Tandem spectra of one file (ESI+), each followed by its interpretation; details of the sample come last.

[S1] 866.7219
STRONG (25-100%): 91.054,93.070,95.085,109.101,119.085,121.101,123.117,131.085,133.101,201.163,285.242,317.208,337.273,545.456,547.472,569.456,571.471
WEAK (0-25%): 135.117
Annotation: [M+NH4]+ of TG 52:7, C55H92O6 (rule-based lipid annotation). Eluted at 1572 s.
Assigned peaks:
  571.471: C37H63O4+
  569.456: C37H61O4+
  547.472: C35H63O4+
  545.456: C35H61O4+
  337.273: C21H37O3+
  285.242: C17H33O3+
  201.163: C15H21+
  135.117: C10H15+
  133.101: C10H13+
  131.085: C10H11+
  123.117: C9H15+
  121.101: C9H13+
  119.085: C9H11+
  109.101: C8H13+
  95.085: C7H11+
  93.070: C7H9+
  91.054: C7H7+

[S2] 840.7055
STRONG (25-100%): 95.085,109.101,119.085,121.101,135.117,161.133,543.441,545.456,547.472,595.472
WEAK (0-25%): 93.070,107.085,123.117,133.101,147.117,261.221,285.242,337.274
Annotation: triacylglycerol; TG 50:6; C53H90O6; [M+NH4]+. Only the total of carbons and double bonds is known. Eluted at 1555 s.
Assigned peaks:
  595.472: C39H63O4+
  547.472: C35H63O4+
  545.456: C35H61O4+
  543.441: C35H59O4+
  337.274: C21H37O3+
  285.242: C17H33O3+
  261.221: C18H29O+
  161.133: C12H17+
  147.117: C11H15+
  135.117: C10H15+
  133.101: C10H13+
  123.117: C9H15+
  121.101: C9H13+
  119.085: C9H11+
  109.101: C8H13+
  107.085: C8H11+
  95.085: C7H11+
  93.070: C7H9+

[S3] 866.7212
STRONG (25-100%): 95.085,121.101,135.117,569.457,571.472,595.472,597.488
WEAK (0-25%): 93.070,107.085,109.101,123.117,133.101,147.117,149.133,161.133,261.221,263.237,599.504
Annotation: Level 3: TG 52:7 | C55H92O6 | [M+NH4]+. Only the total of carbons and double bonds is known. Eluted at 1553 s.
Assigned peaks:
  599.504: C39H67O4+
  597.488: C39H65O4+
  595.472: C39H63O4+
  571.472: C37H63O4+
  569.457: C37H61O4+
  263.237: C18H31O+
  261.221: C18H29O+
  161.133: C12H17+
  149.133: C11H17+
  147.117: C11H15+
  135.117: C10H15+
  133.101: C10H13+
  123.117: C9H15+
  121.101: C9H13+
  109.101: C8H13+
  107.085: C8H11+
  95.085: C7H11+
  93.070: C7H9+

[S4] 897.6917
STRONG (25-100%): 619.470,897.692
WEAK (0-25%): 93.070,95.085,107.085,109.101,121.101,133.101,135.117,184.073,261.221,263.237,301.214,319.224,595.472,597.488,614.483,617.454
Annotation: Ion C57H94NaO6+, likely [M+Na]+ of C57H94O6; structure open. Class: Glycerolipids. Confidence 0.95. Eluted at 1559 s.
Assigned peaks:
  897.692: C57H94NaO6+ precursor
  597.488: C39H65O4+
  595.472: C39H63O4+
  301.214: C18H30NaO2+
  261.221: C18H29O+
  135.117: C10H15+
  121.101: C9H13+
  109.101: C8H13+
  95.085: C7H11+

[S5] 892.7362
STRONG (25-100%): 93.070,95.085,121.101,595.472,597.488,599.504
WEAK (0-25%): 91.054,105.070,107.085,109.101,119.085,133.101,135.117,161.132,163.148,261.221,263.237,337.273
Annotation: Lipid: TG 54:8 (C57H94O6, [M+NH4]+). Eluted at 1564 s.
Assigned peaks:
  599.504: C39H67O4+
  597.488: C39H65O4+
  595.472: C39H63O4+
  337.273: C21H37O3+
  263.237: C18H31O+
  261.221: C18H29O+
  163.148: C12H19+
  161.132: C12H17+
  135.117: C10H15+
  133.101: C10H13+
  121.101: C9H13+
  119.085: C9H11+
  109.101: C8H13+
  107.085: C8H11+
  105.070: C8H9+
  95.085: C7H11+
  93.070: C7H9+
  91.054: C7H7+

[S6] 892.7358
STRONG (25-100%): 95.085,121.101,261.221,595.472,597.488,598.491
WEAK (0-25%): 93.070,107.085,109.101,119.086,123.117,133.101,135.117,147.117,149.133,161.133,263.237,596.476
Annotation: Lipid: TG 54:8 (C57H94O6, [M+NH4]+). Sum composition; the individual chains are not resolved. Eluted at 1556 s.
Assigned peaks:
  597.488: C39H65O4+
  595.472: C39H63O4+
  263.237: C18H31O+
  261.221: C18H29O+
  161.133: C12H17+
  149.133: C11H17+
  147.117: C11H15+
  135.117: C10H15+
  133.101: C10H13+
  123.117: C9H15+
  121.101: C9H13+
  119.086: C9H11+
  109.101: C8H13+
  107.085: C8H11+
  95.085: C7H11+
  93.070: C7H9+

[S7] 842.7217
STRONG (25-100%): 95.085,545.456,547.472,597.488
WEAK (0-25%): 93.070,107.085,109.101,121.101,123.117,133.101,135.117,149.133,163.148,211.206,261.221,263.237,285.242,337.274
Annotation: Lipid: TG 50:5 (C53H92O6, [M+NH4]+). Eluted at 1582 s.
Assigned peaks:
  597.488: C39H65O4+
  547.472: C35H63O4+
  545.456: C35H61O4+
  337.274: C21H37O3+
  285.242: C17H33O3+
  263.237: C18H31O+
  261.221: C18H29O+
  211.206: C14H27O+
  163.148: C12H19+
  149.133: C11H17+
  135.117: C10H15+
  133.101: C10H13+
  123.117: C9H15+
  121.101: C9H13+
  109.101: C8H13+
  107.085: C8H11+
  95.085: C7H11+
  93.070: C7H9+

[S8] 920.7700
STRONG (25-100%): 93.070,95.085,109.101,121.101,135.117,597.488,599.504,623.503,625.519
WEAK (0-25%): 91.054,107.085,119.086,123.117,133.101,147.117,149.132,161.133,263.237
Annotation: Level 3: TG 56:8 | C59H98O6 | [M+NH4]+. Only the total of carbons and double bonds is known. Eluted at 1592 s.
Assigned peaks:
  625.519: C41H69O4+
  623.503: C41H67O4+
  599.504: C39H67O4+
  597.488: C39H65O4+
  263.237: C18H31O+
  161.133: C12H17+
  149.132: C11H17+
  147.117: C11H15+
  135.117: C10H15+
  133.101: C10H13+
  123.117: C9H15+
  121.101: C9H13+
  119.086: C9H11+
  109.101: C8H13+
  107.085: C8H11+
  95.085: C7H11+
  93.070: C7H9+
  91.054: C7H7+

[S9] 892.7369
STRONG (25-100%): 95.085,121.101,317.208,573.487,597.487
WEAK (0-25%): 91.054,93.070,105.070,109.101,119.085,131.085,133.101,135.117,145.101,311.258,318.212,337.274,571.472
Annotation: Level 3: TG 54:8 | C57H94O6 | [M+NH4]+. Only the total of carbons and double bonds is known. Eluted at 1574 s.
Assigned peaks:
  597.487: C39H65O4+
  573.487: C37H65O4+
  571.472: C37H63O4+
  337.274: C21H37O3+
  311.258: C19H35O3+
  145.101: C11H13+
  135.117: C10H15+
  133.101: C10H13+
  131.085: C10H11+
  121.101: C9H13+
  119.085: C9H11+
  109.101: C8H13+
  105.070: C8H9+
  95.085: C7H11+
  93.070: C7H9+
  91.054: C7H7+

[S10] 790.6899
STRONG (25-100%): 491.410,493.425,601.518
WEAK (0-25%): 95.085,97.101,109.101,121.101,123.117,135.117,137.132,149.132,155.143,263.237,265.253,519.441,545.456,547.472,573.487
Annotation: triacylglycerol; TG 46:3; C49H88O6; [M+NH4]+. Eluted at 1564 s.
Assigned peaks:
  601.518: C39H69O4+
  573.487: C37H65O4+
  547.472: C35H63O4+
  545.456: C35H61O4+
  519.441: C33H59O4+
  493.425: C31H57O4+
  491.410: C31H55O4+
  265.253: C18H33O+
  263.237: C18H31O+
  155.143: C10H19O+
  149.132: C11H17+
  137.132: C10H17+
  135.117: C10H15+
  123.117: C9H15+
  121.101: C9H13+
  109.101: C8H13+
  97.101: C7H13+
  95.085: C7H11+

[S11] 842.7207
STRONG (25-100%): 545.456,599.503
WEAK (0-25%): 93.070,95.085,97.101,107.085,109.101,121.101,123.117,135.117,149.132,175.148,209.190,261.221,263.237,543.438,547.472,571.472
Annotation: Level 3: TG 50:5 | C53H92O6 | [M+NH4]+. Eluted at 1573 s.
Assigned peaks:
  599.503: C39H67O4+
  571.472: C37H63O4+
  547.472: C35H63O4+
  545.456: C35H61O4+
  543.438: C35H59O4+
  263.237: C18H31O+
  261.221: C18H29O+
  209.190: C14H25O+
  175.148: C13H19+
  149.132: C11H17+
  135.117: C10H15+
  123.117: C9H15+
  121.101: C9H13+
  109.101: C8H13+
  107.085: C8H11+
  97.101: C7H13+
  95.085: C7H11+
  93.070: C7H9+

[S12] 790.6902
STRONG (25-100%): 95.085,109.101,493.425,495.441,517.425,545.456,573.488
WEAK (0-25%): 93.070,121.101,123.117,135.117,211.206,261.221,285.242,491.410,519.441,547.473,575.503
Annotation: [M+NH4]+ of TG 46:3, C49H88O6 (rule-based lipid annotation). Sum composition; the individual chains are not resolved. Eluted at 1575 s.
Assigned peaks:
  575.503: C37H67O4+
  573.488: C37H65O4+
  547.473: C35H63O4+
  545.456: C35H61O4+
  519.441: C33H59O4+
  517.425: C33H57O4+
  495.441: C31H59O4+
  493.425: C31H57O4+
  491.410: C31H55O4+
  285.242: C17H33O3+
  261.221: C18H29O+
  211.206: C14H27O+
  135.117: C10H15+
  123.117: C9H15+
  121.101: C9H13+
  109.101: C8H13+
  95.085: C7H11+
  93.070: C7H9+

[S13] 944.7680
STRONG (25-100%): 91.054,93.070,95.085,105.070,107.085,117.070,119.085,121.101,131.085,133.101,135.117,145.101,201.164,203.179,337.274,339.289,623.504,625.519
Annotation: triacylglycerol; TG 58:10; C61H98O6; [M+NH4]+. Only the total of carbons and double bonds is known. Eluted at 1596 s.
Assigned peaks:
  625.519: C41H69O4+
  623.504: C41H67O4+
  339.289: C21H39O3+
  337.274: C21H37O3+
  203.179: C15H23+
  201.164: C15H21+
  145.101: C11H13+
  135.117: C10H15+
  133.101: C10H13+
  131.085: C10H11+
  121.101: C9H13+
  119.085: C9H11+
  117.070: C9H9+
  107.085: C8H11+
  105.070: C8H9+
  95.085: C7H11+
  93.070: C7H9+
  91.054: C7H7+

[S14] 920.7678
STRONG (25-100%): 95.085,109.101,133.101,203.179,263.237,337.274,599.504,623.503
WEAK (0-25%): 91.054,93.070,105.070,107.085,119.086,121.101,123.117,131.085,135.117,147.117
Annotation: [M+NH4]+ of TG 56:8, C59H98O6 (rule-based lipid annotation). Only the total of carbons and double bonds is known. Eluted at 1600 s.
Assigned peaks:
  623.503: C41H67O4+
  599.504: C39H67O4+
  337.274: C21H37O3+
  263.237: C18H31O+
  203.179: C15H23+
  147.117: C11H15+
  135.117: C10H15+
  133.101: C10H13+
  131.085: C10H11+
  123.117: C9H15+
  121.101: C9H13+
  119.086: C9H11+
  109.101: C8H13+
  107.085: C8H11+
  105.070: C8H9+
  95.085: C7H11+
  93.070: C7H9+
  91.054: C7H7+

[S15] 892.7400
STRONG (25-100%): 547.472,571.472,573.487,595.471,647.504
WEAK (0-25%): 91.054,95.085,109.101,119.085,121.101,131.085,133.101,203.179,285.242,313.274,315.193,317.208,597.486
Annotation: triacylglycerol; TG 54:8; C57H94O6; [M+NH4]+. Only the total of carbons and double bonds is known. Eluted at 1585 s.
Assigned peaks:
  647.504: C43H67O4+
  597.486: C39H65O4+
  595.471: C39H63O4+
  573.487: C37H65O4+
  571.472: C37H63O4+
  547.472: C35H63O4+
  313.274: C19H37O3+
  285.242: C17H33O3+
  203.179: C15H23+
  133.101: C10H13+
  131.085: C10H11+
  121.101: C9H13+
  119.085: C9H11+
  109.101: C8H13+
  95.085: C7H11+
  91.054: C7H7+

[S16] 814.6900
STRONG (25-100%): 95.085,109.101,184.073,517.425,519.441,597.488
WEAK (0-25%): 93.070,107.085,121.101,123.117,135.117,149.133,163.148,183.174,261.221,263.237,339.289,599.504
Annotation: Level 3: TG 48:5 | C51H88O6 | [M+NH4]+. Sum composition; the individual chains are not resolved. Eluted at 1539 s.
Assigned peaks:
  599.504: C39H67O4+
  597.488: C39H65O4+
  519.441: C33H59O4+
  517.425: C33H57O4+
  339.289: C21H39O3+
  263.237: C18H31O+
  261.221: C18H29O+
  183.174: C12H23O+
  163.148: C12H19+
  149.133: C11H17+
  135.117: C10H15+
  123.117: C9H15+
  121.101: C9H13+
  109.101: C8H13+
  107.085: C8H11+
  95.085: C7H11+
  93.070: C7H9+

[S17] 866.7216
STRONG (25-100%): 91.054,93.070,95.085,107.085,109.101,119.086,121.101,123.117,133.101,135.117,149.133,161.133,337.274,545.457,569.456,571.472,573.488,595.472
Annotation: [M+NH4]+ of TG 52:7, C55H92O6 (rule-based lipid annotation). Only the total of carbons and double bonds is known. Eluted at 1562 s.
Assigned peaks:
  595.472: C39H63O4+
  573.488: C37H65O4+
  571.472: C37H63O4+
  569.456: C37H61O4+
  545.457: C35H61O4+
  337.274: C21H37O3+
  161.133: C12H17+
  149.133: C11H17+
  135.117: C10H15+
  133.101: C10H13+
  123.117: C9H15+
  121.101: C9H13+
  119.086: C9H11+
  109.101: C8H13+
  107.085: C8H11+
  95.085: C7H11+
  93.070: C7H9+
  91.054: C7H7+

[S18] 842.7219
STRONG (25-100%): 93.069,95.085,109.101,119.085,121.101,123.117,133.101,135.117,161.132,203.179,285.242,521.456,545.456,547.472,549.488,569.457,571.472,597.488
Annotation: [M+NH4]+ of TG 50:5, C53H92O6 (rule-based lipid annotation). Eluted at 1592 s.
Assigned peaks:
  597.488: C39H65O4+
  571.472: C37H63O4+
  569.457: C37H61O4+
  549.488: C35H65O4+
  547.472: C35H63O4+
  545.456: C35H61O4+
  521.456: C33H61O4+
  285.242: C17H33O3+
  203.179: C15H23+
  161.132: C12H17+
  135.117: C10H15+
  133.101: C10H13+
  123.117: C9H15+
  121.101: C9H13+
  119.085: C9H11+
  109.101: C8H13+
  95.085: C7H11+
  93.069: C7H9+

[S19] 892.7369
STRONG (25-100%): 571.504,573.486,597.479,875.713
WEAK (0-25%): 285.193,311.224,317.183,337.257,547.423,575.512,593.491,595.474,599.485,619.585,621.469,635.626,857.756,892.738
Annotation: Ion formula probably C57H98NO6+. Eluted at 1575 s.
Assigned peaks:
  892.738: C57H98NO6+ precursor
  875.713: C57H95O6+
  593.491: C40H65O3+
  573.486: C37H65O4+
  337.257: C17H37O6+

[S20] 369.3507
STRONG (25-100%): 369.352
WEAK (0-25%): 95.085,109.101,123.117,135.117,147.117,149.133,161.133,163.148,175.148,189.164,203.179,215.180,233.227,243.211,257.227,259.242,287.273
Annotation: Ion formula C27H45+; adduct and structure open. Confidence 1.00. Eluted at 1546 s.
Assigned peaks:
  369.352: C27H45+ precursor
  287.273: C21H35+
  259.242: C19H31+
  257.227: C19H29+
  243.211: C18H27+
  233.227: C17H29+
  215.180: C16H23+
  203.179: C15H23+
  189.164: C14H21+
  175.148: C13H19+
  163.148: C12H19+
  161.133: C12H17+
  149.133: C11H17+
  147.117: C11H15+
  135.117: C10H15+
  123.117: C9H15+
  109.101: C8H13+
  95.085: C7H11+

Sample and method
Organism or sample type: Homo sapiens
Acquired on: LTQ Velos ETD
Run details: material: blood plasma; method: LC-MS/MS lipidomics, positive mode; clinical group: undiagnosed disease network participant (proband or relative)
Study: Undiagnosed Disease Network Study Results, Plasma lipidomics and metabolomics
